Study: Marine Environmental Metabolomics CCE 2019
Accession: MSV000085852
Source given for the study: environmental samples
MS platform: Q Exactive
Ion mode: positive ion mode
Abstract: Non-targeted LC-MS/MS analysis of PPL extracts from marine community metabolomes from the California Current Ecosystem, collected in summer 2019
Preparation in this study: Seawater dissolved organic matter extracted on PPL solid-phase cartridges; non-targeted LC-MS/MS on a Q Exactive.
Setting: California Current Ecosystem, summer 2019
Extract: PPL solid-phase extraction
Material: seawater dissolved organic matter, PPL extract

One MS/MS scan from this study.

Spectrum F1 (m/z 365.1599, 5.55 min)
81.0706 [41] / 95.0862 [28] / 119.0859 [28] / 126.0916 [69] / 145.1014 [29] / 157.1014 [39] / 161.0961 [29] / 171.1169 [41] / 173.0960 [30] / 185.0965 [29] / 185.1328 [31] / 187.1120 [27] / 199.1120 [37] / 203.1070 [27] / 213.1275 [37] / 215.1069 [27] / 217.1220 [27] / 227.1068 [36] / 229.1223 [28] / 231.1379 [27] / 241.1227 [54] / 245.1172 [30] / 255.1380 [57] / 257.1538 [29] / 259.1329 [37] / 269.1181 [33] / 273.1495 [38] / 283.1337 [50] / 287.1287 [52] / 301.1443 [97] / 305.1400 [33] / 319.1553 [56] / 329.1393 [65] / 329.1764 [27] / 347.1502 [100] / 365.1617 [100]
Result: Likely formula C19H24O7 ([M+H]+, ion C19H25O7+).
